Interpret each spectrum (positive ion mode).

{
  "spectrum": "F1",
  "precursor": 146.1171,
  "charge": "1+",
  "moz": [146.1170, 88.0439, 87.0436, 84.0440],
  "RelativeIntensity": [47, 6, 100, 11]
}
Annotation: Ion formula C7H16NO2+; adduct and structure open. Class: Organonitrogen compounds. Confidence 1.00. tR 0.3 min.
Annotated peaks: m/z 84.0440 C4H6NO+ | m/z 87.0436 C4H7O2+ | m/z 146.1170 C7H16NO2+ precursor

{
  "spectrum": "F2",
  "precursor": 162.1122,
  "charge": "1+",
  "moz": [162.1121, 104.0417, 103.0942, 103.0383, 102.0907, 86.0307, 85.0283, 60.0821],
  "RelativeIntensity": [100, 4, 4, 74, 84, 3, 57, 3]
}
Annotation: Ion formula C7H16NO3+; adduct and structure open. Confidence 1.00. tR 0.3 min.
Annotated peaks: m/z 60.0821 C3H10N+ | m/z 85.0283 C4H5O2+ | m/z 102.0907 C5H12NO+ | m/z 103.0383 C4H7O3+ | m/z 162.1121 C7H16NO3+ precursor

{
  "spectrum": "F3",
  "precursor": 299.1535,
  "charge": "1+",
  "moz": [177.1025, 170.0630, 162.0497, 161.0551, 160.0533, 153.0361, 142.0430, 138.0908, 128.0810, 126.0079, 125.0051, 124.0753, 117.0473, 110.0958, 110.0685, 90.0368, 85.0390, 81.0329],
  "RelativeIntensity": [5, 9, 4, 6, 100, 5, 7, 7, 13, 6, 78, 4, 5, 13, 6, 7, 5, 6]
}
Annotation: Ion C13H23N4O2S+, likely [M+H]+ of C13H22N4O2S; structure open. Confidence 0.92. tR 0.3 min.
Annotated peaks: m/z 81.0329 C5H5O+ | m/z 85.0390 C3H5N2O+ | m/z 90.0368 C3H8NS+ | m/z 110.0958 C7H12N+ | m/z 117.0473 C4H9N2S+ | m/z 125.0051 C6H5OS+ | m/z 128.0810 C5H10N3O+ | m/z 138.0908 C8H12NO+ | m/z 142.0430 C5H8N3S+ | m/z 153.0361 C8H9OS+ | m/z 160.0533 C5H10N3OS+ | m/z 170.0630 C8H12NOS+ | m/z 177.1025 C10H13N2O+

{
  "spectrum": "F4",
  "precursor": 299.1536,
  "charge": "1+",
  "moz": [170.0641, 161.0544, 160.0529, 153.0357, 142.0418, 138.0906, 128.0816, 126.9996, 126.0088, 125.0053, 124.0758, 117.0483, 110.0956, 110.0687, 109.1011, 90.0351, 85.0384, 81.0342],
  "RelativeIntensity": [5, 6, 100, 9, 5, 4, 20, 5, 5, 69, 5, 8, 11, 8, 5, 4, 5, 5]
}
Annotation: Ion C13H23N4O2S+, likely [M+H]+ of C13H22N4O2S; structure open. Class: Organonitrogen compounds. Confidence 0.90. tR 0.3 min.
Annotated peaks: m/z 81.0342 C5H5O+ | m/z 85.0384 C3H5N2O+ | m/z 90.0351 C6H4N+ | m/z 109.1011 C8H13+ | m/z 110.0956 C7H12N+ | m/z 117.0483 C4H9N2S+ | m/z 124.0758 C7H10NO+ | m/z 125.0053 C6H5OS+ | m/z 128.0816 C5H10N3O+ | m/z 138.0906 C8H12NO+ | m/z 142.0418 C5H8N3S+ | m/z 153.0357 C8H9OS+ | m/z 160.0529 C5H10N3OS+ | m/z 170.0641 C8H12NOS+

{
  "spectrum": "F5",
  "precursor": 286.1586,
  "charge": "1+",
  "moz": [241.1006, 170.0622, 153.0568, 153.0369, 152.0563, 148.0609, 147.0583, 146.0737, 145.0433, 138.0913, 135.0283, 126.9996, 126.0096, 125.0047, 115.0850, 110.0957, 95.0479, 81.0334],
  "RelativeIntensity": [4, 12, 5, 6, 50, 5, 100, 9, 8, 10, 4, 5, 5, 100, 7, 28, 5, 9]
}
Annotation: Ion C13H24N3O2S+, likely [M+H]+ of C13H23N3O2S; structure open. Confidence 0.95. tR 0.4 min.
Annotated peaks: m/z 81.0334 C5H5O+ | m/z 110.0957 C7H12N+ | m/z 115.0850 C5H11N2O+ | m/z 125.0047 C6H5OS+ | m/z 138.0913 C8H12NO+ | m/z 145.0433 C5H9N2OS+ | m/z 146.0737 C5H12N3S+ | m/z 147.0583 C5H11N2OS+ | m/z 153.0369 C8H9OS+ | m/z 170.0622 C8H12NOS+ | m/z 241.1006 C11H17N2O2S+
Structure candidates for C13H23N3O2S [M+H]+, most likely first: CNC(C=O)NCCSCc1ccc(CN(C)C)o1 (0.08) | CN(C)Cc1ccc(CSCCNC(=O)N(C)C)o1 (in silico) (0.06) | none of these (0.86)

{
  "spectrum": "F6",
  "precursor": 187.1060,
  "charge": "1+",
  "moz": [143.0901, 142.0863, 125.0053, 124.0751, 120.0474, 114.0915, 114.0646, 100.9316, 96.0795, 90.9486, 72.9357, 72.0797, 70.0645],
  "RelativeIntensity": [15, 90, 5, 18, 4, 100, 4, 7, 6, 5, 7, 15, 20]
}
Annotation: Ion C8H15N2O3+, likely [M+H]+ of C8H14N2O3; structure open. Confidence 0.93. tR 0.5 min.
Annotated peaks: m/z 70.0645 C4H8N+ | m/z 72.0797 C4H10N+ | m/z 96.0795 C6H10N+ | m/z 114.0915 C6H12NO+ | m/z 124.0751 C7H10NO+ | m/z 142.0863 C7H12NO2+

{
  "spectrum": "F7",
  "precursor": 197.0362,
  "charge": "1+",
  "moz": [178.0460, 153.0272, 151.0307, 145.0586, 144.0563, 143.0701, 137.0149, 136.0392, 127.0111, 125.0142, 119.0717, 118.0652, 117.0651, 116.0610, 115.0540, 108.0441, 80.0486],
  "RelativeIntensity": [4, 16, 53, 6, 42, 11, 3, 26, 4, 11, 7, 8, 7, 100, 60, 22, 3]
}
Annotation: Ion C10H10ClO2+, likely [M+H]+ of C10H9ClO2; structure open. Confidence 0.96. tR 1.7 min.
Annotated peaks: m/z 115.0540 C9H7+ | m/z 125.0142 C7H6Cl+ | m/z 151.0307 C9H8Cl+

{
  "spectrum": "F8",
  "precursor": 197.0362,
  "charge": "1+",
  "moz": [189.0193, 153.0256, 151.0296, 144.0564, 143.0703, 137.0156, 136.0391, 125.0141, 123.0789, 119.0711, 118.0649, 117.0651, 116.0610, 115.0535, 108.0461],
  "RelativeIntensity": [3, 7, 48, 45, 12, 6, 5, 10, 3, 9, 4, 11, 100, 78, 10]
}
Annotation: Ion C10H10ClO2+, likely [M+H]+ of C10H9ClO2; structure open. Confidence 0.97. tR 1.8 min.
Annotated peaks: m/z 115.0535 C9H7+ | m/z 125.0141 C7H6Cl+ | m/z 137.0156 C8H6Cl+ | m/z 151.0296 C9H8Cl+

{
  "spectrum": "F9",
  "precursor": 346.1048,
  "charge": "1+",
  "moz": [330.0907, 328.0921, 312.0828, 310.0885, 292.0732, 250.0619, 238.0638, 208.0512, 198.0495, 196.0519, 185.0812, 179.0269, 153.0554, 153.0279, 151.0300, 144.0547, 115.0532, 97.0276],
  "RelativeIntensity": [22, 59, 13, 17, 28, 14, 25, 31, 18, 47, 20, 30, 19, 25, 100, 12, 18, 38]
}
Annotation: Ion C15H21ClNO6+, likely [M+H]+ of C15H20ClNO6; structure open. Confidence 0.93. tR 2.0 min.
Annotated peaks: m/z 97.0276 C5H5O2+ | m/z 115.0532 C9H7+ | m/z 151.0300 C9H8Cl+ | m/z 153.0554 C8H9O3+ | m/z 179.0269 C10H8ClO+ | m/z 185.0812 C9H13O4+ | m/z 196.0519 C10H11ClNO+ | m/z 208.0512 C11H11ClNO+ | m/z 238.0638 C12H13ClNO2+ | m/z 250.0619 C13H13ClNO2+ | m/z 292.0732 C15H15ClNO3+ | m/z 328.0921 C15H19ClNO5+

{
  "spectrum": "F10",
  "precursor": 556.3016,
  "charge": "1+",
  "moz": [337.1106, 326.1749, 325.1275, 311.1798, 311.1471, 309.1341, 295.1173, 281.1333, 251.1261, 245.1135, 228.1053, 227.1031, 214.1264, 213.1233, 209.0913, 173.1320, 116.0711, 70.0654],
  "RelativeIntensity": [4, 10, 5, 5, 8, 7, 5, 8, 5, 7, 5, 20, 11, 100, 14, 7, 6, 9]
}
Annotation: Ion C25H42N5O9+, likely [M+H]+ of C25H41N5O9; structure open. Confidence 0.95. tR 3.2 min.
Annotated peaks: m/z 70.0654 C4H8N+ | m/z 116.0711 C5H10NO2+ | m/z 173.1320 C13H17+ | m/z 209.0913 C10H13N2O3+ | m/z 213.1233 C10H17N2O3+ | m/z 227.1031 C10H15N2O4+ | m/z 245.1135 C10H17N2O5+ | m/z 309.1341 C16H21O6+ | m/z 311.1798 C12H27N2O7+ | m/z 325.1275 C16H21O7+
Structure candidates for C25H41N5O9 [M+H]+, most likely first: CC(=O)NC(C(=O)NC(C(=O)NC(C(=O)N1CCCC1C(=O)N1CCCC1C(=O)O)C(C)C)C(C)O)C(C)O (in silico) (0.21) | none of these (0.79)

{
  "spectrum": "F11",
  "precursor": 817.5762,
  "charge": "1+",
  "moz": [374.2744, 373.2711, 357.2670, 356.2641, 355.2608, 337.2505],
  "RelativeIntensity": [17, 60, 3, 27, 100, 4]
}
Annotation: Ion formula probably C48H81O10+. Confidence 0.72. tR 5.3 min.
Annotated peaks: m/z 337.2505 C24H33O+ | m/z 355.2608 C24H35O2+ | m/z 373.2711 C24H37O3+

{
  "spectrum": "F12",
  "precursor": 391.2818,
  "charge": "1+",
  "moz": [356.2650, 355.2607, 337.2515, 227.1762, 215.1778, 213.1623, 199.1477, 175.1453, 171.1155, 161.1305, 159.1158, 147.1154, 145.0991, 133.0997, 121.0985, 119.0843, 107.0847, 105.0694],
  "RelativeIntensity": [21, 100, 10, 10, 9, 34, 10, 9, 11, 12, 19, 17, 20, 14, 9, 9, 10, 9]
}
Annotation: Putatively cholic acid (C24H40O5, [M+H-H2O]+): CC(CCC(=O)O)C1CCC2C3C(O)CC4CC(O)CCC4(C)C3CC(O)C12C Could also be CC(CCC(=O)O)C1CCC2(O)C3C(O)CC4CC(O)CCC4(C)C3CCC12C. tR 5.3 min.
Annotated peaks: m/z 105.0694 C8H9+ | m/z 107.0847 C8H11+ | m/z 119.0843 C9H11+ | m/z 133.0997 C10H13+ | m/z 147.1154 C11H15+ | m/z 159.1158 C12H15+ | m/z 161.1305 C12H17+ | m/z 171.1155 C13H15+ | m/z 199.1477 C15H19+ | m/z 213.1623 C16H21+ | m/z 215.1778 C16H23+ | m/z 337.2515 C24H33O+ | m/z 355.2607 C24H35O2+

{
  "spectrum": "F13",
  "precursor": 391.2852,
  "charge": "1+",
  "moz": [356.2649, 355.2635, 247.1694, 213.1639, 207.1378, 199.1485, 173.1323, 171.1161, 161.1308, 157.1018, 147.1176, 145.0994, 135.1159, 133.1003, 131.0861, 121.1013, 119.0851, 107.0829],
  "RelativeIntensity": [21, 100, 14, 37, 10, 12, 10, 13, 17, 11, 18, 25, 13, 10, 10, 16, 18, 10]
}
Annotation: C24H40O5, seen as [M+H-H2O]+. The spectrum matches cholic acid, CC(CCC(=O)O)C1CCC2C3C(O)CC4CC(O)CCC4(C)C3CC(O)C12C (MSI level 2). The spectrum does not separate it from 1,3,12-Trihydroxycholan-24-oic acid (CC(CCC(=O)O)C1CCC2C3CCC4CC(O)CC(O)C4(C)C3CC(O)C12C). tR 5.4 min.
Annotated peaks: m/z 119.0851 C9H11+ | m/z 121.1013 C9H13+ | m/z 131.0861 C10H11+ | m/z 133.1003 C10H13+ | m/z 135.1159 C10H15+ | m/z 145.0994 C11H13+ | m/z 147.1176 C11H15+ | m/z 157.1018 C12H13+ | m/z 161.1308 C12H17+ | m/z 171.1161 C13H15+ | m/z 173.1323 C13H17+ | m/z 199.1485 C15H19+ | m/z 207.1378 C13H19O2+ | m/z 213.1639 C16H21+ | m/z 247.1694 C16H23O2+ | m/z 355.2635 C24H35O2+

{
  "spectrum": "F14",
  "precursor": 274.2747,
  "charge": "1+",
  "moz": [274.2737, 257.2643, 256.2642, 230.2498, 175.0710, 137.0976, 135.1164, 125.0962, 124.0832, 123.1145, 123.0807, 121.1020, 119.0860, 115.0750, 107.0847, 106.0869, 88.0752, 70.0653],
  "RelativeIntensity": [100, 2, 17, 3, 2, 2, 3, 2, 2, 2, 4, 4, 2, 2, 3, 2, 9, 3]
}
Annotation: Ion formula C16H36NO2+; adduct and structure open. Class: Fatty Acyls. Confidence 0.99. tR 5.4 min.
Annotated peaks: m/z 107.0847 C8H11+ | m/z 115.0750 C6H11O2+ | m/z 121.1020 C9H13+ | m/z 125.0962 C8H13O+ | m/z 135.1164 C10H15+ | m/z 230.2498 C14H32NO+ | m/z 256.2642 C16H34NO+ | m/z 274.2737 C16H36NO2+ precursor

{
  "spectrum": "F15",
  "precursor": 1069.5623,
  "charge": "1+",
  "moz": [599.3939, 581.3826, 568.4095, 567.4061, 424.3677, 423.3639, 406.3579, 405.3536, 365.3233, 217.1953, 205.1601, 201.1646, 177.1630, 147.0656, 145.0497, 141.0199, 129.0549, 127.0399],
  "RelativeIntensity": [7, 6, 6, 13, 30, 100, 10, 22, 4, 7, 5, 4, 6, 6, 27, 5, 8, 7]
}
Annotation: [M+H]+ of C54H84O21: Soyasaponin bg, CC1=C(O)C(=O)CC(OC2CC(C)(C)CC3C4=CCC5C6(C)CCC(OC7OC(C(=O)O)C(O)C(O)C7OC7OC(CO)C(O)C(O)C7OC7OC(C)C(O)C(O)C7O)C(C)(CO)C6CCC5(C)C4(C)CCC23C)O1, or an isomer much like it. Confidence 0.96. tR 5.6 min.
Annotated peaks: m/z 127.0399 C6H7O3+ | m/z 129.0549 C6H9O3+ | m/z 145.0497 C6H9O4+ | m/z 147.0656 C6H11O4+ | m/z 177.1630 C13H21+ | m/z 201.1646 C15H21+ | m/z 205.1601 C14H21O+ | m/z 217.1953 C16H25+ | m/z 365.3233 C27H41+ | m/z 423.3639 C30H47O+
Structure candidates for C54H84O21 [M+H]+, most likely first: Soyasaponin bg, CC1=C(O)C(=O)CC(OC2CC(C)(C)CC3C4=CCC5C6(C)CCC(OC7OC(C(=O)O)C(O)C(O)C7OC7OC(CO)C(O)C(O)C7OC7OC(C)C(O)C(O)C7O)C(C)(CO)C6CCC5(C)C4(C)CCC23C)O1 (0.50) | none of these (0.50)

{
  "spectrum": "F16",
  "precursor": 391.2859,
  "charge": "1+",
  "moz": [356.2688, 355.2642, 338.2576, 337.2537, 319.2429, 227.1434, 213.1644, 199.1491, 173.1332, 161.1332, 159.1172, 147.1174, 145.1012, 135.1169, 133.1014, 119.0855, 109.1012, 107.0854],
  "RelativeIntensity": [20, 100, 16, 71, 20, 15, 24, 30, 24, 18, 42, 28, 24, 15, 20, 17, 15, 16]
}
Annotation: Ion formula C24H39O4+; adduct and structure open. Class: Steroids and steroid derivatives. Confidence 1.00. tR 5.6 min.
Annotated peaks: m/z 107.0854 C8H11+ | m/z 109.1012 C8H13+ | m/z 119.0855 C9H11+ | m/z 133.1014 C10H13+ | m/z 135.1169 C10H15+ | m/z 145.1012 C11H13+ | m/z 147.1174 C11H15+ | m/z 159.1172 C12H15+ | m/z 161.1332 C12H17+ | m/z 173.1332 C13H17+ | m/z 199.1491 C15H19+ | m/z 213.1644 C16H21+ | m/z 319.2429 C24H31+ | m/z 337.2537 C24H33O+ | m/z 355.2642 C24H35O2+

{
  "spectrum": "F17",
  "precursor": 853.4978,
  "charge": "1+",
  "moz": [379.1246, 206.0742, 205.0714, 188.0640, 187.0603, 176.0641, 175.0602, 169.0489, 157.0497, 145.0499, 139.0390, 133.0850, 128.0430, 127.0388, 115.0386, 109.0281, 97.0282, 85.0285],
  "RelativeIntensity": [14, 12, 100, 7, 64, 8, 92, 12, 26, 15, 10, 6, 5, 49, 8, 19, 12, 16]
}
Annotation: Ion formula C45H73O15+; adduct and structure open. Confidence 0.97. tR 5.6 min.
Annotated peaks: m/z 85.0285 C4H5O2+ | m/z 97.0282 C5H5O2+ | m/z 109.0281 C6H5O2+ | m/z 115.0386 C5H7O3+ | m/z 127.0388 C6H7O3+ | m/z 133.0850 C6H13O3+ | m/z 139.0390 C7H7O3+ | m/z 145.0499 C6H9O4+ | m/z 157.0497 C7H9O4+ | m/z 169.0489 C8H9O4+ | m/z 175.0602 C7H11O5+ | m/z 187.0603 C8H11O5+ | m/z 205.0714 C8H13O6+ | m/z 379.1246 C15H23O11+

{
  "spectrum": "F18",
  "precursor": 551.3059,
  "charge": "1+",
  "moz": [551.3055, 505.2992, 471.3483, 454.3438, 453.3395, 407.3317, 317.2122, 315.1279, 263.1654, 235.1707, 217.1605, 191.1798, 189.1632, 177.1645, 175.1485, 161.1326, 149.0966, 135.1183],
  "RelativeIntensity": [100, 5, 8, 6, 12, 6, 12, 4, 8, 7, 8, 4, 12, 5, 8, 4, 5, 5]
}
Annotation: Ion C30H47O7S+, likely [M+H]+ of C30H46O7S; structure open. Confidence 0.97. tR 5.7 min.
Annotated peaks: m/z 135.1183 C10H15+ | m/z 149.0966 C10H13O+ | m/z 161.1326 C12H17+ | m/z 175.1485 C13H19+ | m/z 177.1645 C13H21+ | m/z 189.1632 C14H21+ | m/z 191.1798 C14H23+ | m/z 315.1279 C15H23O5S+ | m/z 453.3395 C30H45O3+ | m/z 471.3483 C30H47O4+ | m/z 505.2992 C29H45O5S+ | m/z 551.3055 C30H47O7S+ precursor
Structure candidates for C30H46O7S [M+H]+, most likely first: CC1(C(=O)O)CCC2(C)CCC3(C)C(=CC(=O)C4C5(C)CCC(OS(=O)(=O)O)C(C)(C)C5CCC43C)C2C1 (in silico) (0.21) | none of these (0.79)

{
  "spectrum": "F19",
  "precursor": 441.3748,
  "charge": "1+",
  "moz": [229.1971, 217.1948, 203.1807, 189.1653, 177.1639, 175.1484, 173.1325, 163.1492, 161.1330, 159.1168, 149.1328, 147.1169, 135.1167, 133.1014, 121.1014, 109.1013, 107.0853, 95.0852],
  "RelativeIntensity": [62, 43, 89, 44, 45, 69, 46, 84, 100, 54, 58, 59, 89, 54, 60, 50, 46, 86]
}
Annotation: Ion formula C30H49O2+; adduct and structure open. Class: Prenol lipids. Confidence 1.00. tR 5.7 min.
Annotated peaks: m/z 95.0852 C7H11+ | m/z 107.0853 C8H11+ | m/z 109.1013 C8H13+ | m/z 121.1014 C9H13+ | m/z 133.1014 C10H13+ | m/z 135.1167 C10H15+ | m/z 147.1169 C11H15+ | m/z 149.1328 C11H17+ | m/z 159.1168 C12H15+ | m/z 161.1330 C12H17+ | m/z 163.1492 C12H19+ | m/z 173.1325 C13H17+ | m/z 175.1484 C13H19+ | m/z 177.1639 C13H21+ | m/z 189.1653 C14H21+ | m/z 203.1807 C15H23+ | m/z 217.1948 C16H25+ | m/z 229.1971 C17H25+

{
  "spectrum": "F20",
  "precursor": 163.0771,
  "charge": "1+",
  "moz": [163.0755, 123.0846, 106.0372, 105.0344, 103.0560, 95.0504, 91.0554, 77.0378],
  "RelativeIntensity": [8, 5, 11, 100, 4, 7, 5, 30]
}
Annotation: Ion formula C10H11O2+; adduct and structure open. Confidence 1.00. tR 6.4 min.
Annotated peaks: m/z 77.0378 C6H5+ | m/z 91.0554 C7H7+ | m/z 95.0504 C6H7O+ | m/z 105.0344 C7H5O+ | m/z 163.0755 C10H11O2+ precursor
Structure candidates, most likely first: Allyl benzoate, C=CCOC(=O)c1ccccc1 as [M+H]+ (0.26) | Benzoylacetone, CC(=O)CC(=O)c1ccccc1 as [M+H]+ (0.11) | 3-hydroxypropyl benzoate, O=C(OCCCO)c1ccccc1 as [M+H-H2O]+ (0.06) | none of these (0.57)

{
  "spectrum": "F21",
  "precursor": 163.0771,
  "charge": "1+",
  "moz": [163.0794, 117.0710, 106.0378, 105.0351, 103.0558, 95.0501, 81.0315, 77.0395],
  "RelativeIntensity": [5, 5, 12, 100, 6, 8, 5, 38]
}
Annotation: Ion formula C10H11O2+; adduct and structure open. Confidence 1.00. tR 6.5 min.
Annotated peaks: m/z 77.0395 C6H5+ | m/z 95.0501 C6H7O+ | m/z 103.0558 C8H7+ | m/z 105.0351 C7H5O+ | m/z 117.0710 C9H9+
Structure candidates, most likely first: Allyl benzoate, C=CCOC(=O)c1ccccc1 as [M+H]+ (0.19) | Benzoylacetone, CC(=O)CC(=O)c1ccccc1 as [M+H]+ (0.07) | cyclopropyl benzoate, O=C(OC1CC1)c1ccccc1 as [M+H]+ (0.04) | 3-hydroxypropyl benzoate, O=C(OCCCO)c1ccccc1 as [M+H-H2O]+ (0.03) | 2-hydroxypropyl benzoate, CC(O)COC(=O)c1ccccc1 as [M+H-H2O]+ (0.03) | none of these (0.64)

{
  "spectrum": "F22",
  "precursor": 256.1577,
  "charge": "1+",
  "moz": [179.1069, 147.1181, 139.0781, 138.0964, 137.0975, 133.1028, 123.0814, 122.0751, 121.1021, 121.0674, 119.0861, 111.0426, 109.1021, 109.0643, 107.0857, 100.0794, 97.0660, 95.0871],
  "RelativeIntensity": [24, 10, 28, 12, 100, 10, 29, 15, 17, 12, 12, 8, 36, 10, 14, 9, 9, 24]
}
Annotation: Ion formula C13H22NO4+; adduct and structure open. Confidence 0.97. tR 8.8 min.
Annotated peaks: m/z 95.0871 C7H11+ | m/z 97.0660 C6H9O+ | m/z 107.0857 C8H11+ | m/z 109.0643 C7H9O+ | m/z 109.1021 C8H13+ | m/z 111.0426 C6H7O2+ | m/z 119.0861 C9H11+ | m/z 121.1021 C9H13+ | m/z 123.0814 C8H11O+ | m/z 137.0975 C9H13O+ | m/z 147.1181 C11H15+ | m/z 179.1069 C11H15O2+

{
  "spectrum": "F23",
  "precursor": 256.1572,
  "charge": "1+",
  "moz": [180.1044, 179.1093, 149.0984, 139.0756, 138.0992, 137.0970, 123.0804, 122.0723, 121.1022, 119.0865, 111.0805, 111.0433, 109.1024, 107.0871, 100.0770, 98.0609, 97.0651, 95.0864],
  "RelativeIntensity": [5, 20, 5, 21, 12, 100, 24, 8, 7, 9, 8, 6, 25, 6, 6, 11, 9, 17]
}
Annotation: Ion formula C13H22NO4+; adduct and structure open. Confidence 0.97. tR 10.0 min.
Annotated peaks: m/z 95.0864 C7H11+ | m/z 97.0651 C6H9O+ | m/z 98.0609 C5H8NO+ | m/z 100.0770 C5H10NO+ | m/z 107.0871 C8H11+ | m/z 109.1024 C8H13+ | m/z 111.0433 C6H7O2+ | m/z 111.0805 C7H11O+ | m/z 119.0865 C9H11+ | m/z 121.1022 C9H13+ | m/z 123.0804 C8H11O+ | m/z 137.0970 C9H13O+ | m/z 139.0756 C8H11O2+

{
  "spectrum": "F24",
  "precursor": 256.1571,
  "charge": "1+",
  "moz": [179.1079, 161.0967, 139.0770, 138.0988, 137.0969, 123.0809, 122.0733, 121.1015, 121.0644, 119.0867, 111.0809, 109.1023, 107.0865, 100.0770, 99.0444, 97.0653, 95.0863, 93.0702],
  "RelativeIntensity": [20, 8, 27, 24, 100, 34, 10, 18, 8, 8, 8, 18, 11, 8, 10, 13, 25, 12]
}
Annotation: Ion formula C13H22NO4+; adduct and structure open. Confidence 0.97. tR 10.1 min.
Annotated peaks: m/z 93.0702 C7H9+ | m/z 95.0863 C7H11+ | m/z 97.0653 C6H9O+ | m/z 99.0444 C5H7O2+ | m/z 100.0770 C5H10NO+ | m/z 107.0865 C8H11+ | m/z 109.1023 C8H13+ | m/z 111.0809 C7H11O+ | m/z 119.0867 C9H11+ | m/z 121.0644 C8H9O+ | m/z 121.1015 C9H13+ | m/z 123.0809 C8H11O+ | m/z 137.0969 C9H13O+ | m/z 161.0967 C11H13O+ | m/z 179.1079 C11H15O2+

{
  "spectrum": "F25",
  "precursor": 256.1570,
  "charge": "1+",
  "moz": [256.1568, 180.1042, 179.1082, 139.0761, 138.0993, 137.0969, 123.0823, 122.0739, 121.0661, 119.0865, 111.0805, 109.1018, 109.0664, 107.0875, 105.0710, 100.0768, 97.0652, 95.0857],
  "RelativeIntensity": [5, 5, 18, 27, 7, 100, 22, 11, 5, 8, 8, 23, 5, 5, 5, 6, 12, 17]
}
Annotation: Ion formula C13H22NO4+; adduct and structure open. Confidence 0.97. tR 10.1 min.
Annotated peaks: m/z 95.0857 C7H11+ | m/z 97.0652 C6H9O+ | m/z 100.0768 C5H10NO+ | m/z 105.0710 C8H9+ | m/z 109.1018 C8H13+ | m/z 111.0805 C7H11O+ | m/z 119.0865 C9H11+ | m/z 121.0661 C8H9O+ | m/z 137.0969 C9H13O+ | m/z 139.0761 C8H11O2+ | m/z 179.1082 C11H15O2+ | m/z 256.1568 C13H22NO4+ precursor

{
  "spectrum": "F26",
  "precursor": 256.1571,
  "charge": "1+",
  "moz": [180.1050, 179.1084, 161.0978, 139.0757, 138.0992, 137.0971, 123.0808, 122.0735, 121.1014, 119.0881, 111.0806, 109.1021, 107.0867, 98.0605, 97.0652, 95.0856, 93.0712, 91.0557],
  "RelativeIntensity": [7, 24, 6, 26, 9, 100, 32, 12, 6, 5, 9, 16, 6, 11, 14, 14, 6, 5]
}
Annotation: Ion formula C13H22NO4+; adduct and structure open. Confidence 0.97. tR 10.4 min.
Annotated peaks: m/z 91.0557 C7H7+ | m/z 93.0712 C7H9+ | m/z 95.0856 C7H11+ | m/z 97.0652 C6H9O+ | m/z 98.0605 C5H8NO+ | m/z 107.0867 C8H11+ | m/z 109.1021 C8H13+ | m/z 111.0806 C7H11O+ | m/z 121.1014 C9H13+ | m/z 123.0808 C8H11O+ | m/z 137.0971 C9H13O+ | m/z 139.0757 C8H11O2+

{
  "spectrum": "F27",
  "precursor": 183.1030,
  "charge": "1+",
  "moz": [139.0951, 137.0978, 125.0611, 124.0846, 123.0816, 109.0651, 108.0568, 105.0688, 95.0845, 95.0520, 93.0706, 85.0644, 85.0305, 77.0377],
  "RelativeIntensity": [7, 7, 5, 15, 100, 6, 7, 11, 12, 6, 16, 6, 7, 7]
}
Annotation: Ion formula C10H15O3+; adduct and structure open. Confidence 0.99. tR 10.4 min.
Annotated peaks: m/z 77.0377 C6H5+ | m/z 85.0644 C5H9O+ | m/z 93.0706 C7H9+ | m/z 95.0845 C7H11+ | m/z 105.0688 C8H9+ | m/z 109.0651 C7H9O+ | m/z 123.0816 C8H11O+ | m/z 125.0611 C7H9O2+

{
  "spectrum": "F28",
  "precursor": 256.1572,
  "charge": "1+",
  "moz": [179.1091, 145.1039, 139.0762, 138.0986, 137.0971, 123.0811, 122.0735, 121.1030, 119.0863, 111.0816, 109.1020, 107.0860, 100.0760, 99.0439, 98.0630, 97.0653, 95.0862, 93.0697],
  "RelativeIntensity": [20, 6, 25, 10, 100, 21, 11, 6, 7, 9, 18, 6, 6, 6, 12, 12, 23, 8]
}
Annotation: Ion formula C13H22NO4+; adduct and structure open. Confidence 0.97. tR 10.9 min.
Annotated peaks: m/z 93.0697 C7H9+ | m/z 95.0862 C7H11+ | m/z 97.0653 C6H9O+ | m/z 99.0439 C5H7O2+ | m/z 100.0760 C5H10NO+ | m/z 107.0860 C8H11+ | m/z 109.1020 C8H13+ | m/z 111.0816 C7H11O+ | m/z 119.0863 C9H11+ | m/z 123.0811 C8H11O+ | m/z 137.0971 C9H13O+ | m/z 139.0762 C8H11O2+

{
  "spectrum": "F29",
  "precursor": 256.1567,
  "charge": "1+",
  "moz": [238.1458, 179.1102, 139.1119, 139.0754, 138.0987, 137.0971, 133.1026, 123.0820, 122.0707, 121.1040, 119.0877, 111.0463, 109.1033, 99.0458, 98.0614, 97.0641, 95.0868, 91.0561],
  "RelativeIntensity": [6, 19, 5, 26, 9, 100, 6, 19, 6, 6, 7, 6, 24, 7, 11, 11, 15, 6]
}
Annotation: Ion formula C13H22NO4+; adduct and structure open. Confidence 0.97. tR 11.4 min.
Annotated peaks: m/z 95.0868 C7H11+ | m/z 97.0641 C6H9O+ | m/z 98.0614 C5H8NO+ | m/z 123.0820 C8H11O+ | m/z 133.1026 C10H13+ | m/z 137.0971 C9H13O+ | m/z 139.0754 C8H11O2+ | m/z 139.1119 C9H15O+ | m/z 238.1458 C13H20NO3+

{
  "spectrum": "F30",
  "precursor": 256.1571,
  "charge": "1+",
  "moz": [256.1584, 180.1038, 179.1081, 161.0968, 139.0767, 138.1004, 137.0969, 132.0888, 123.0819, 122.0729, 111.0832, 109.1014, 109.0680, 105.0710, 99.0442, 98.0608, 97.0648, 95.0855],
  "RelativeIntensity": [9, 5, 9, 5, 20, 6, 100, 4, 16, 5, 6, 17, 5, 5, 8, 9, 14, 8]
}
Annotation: Ion formula C13H22NO4+; adduct and structure open. Confidence 0.98. tR 11.5 min.
Annotated peaks: m/z 95.0855 C7H11+ | m/z 97.0648 C6H9O+ | m/z 98.0608 C5H8NO+ | m/z 99.0442 C5H7O2+ | m/z 105.0710 C8H9+ | m/z 109.1014 C8H13+ | m/z 123.0819 C8H11O+ | m/z 137.0969 C9H13O+ | m/z 139.0767 C8H11O2+ | m/z 161.0968 C11H13O+ | m/z 179.1081 C11H15O2+

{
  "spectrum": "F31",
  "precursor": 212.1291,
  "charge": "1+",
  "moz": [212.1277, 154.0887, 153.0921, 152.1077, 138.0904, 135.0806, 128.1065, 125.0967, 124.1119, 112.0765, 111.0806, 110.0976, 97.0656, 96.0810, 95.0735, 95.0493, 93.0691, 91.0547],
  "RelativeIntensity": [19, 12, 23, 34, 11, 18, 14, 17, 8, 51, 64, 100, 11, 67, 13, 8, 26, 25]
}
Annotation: Ion formula C11H18NO3+; adduct and structure open. Confidence 0.99. tR 13.2 min.
Annotated peaks: m/z 91.0547 C7H7+ | m/z 93.0691 C7H9+ | m/z 95.0493 C6H7O+ | m/z 96.0810 C6H10N+ | m/z 97.0656 C6H9O+ | m/z 110.0976 C7H12N+ | m/z 111.0806 C7H11O+ | m/z 112.0765 C6H10NO+ | m/z 124.1119 C8H14N+ | m/z 125.0967 C8H13O+ | m/z 128.1065 C7H14NO+ | m/z 135.0806 C9H11O+ | m/z 138.0904 C8H12NO+ | m/z 152.1077 C9H14NO+ | m/z 153.0921 C9H13O2+ | m/z 212.1277 C11H18NO3+ precursor

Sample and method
Organism or sample type: Homo sapiens
Instrument: maXis
Preparation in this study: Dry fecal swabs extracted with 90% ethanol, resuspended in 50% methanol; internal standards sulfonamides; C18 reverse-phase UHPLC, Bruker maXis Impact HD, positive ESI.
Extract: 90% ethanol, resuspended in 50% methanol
Material: feces (swab extract)
Method: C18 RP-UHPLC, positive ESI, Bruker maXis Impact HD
Study: feeding study
Repository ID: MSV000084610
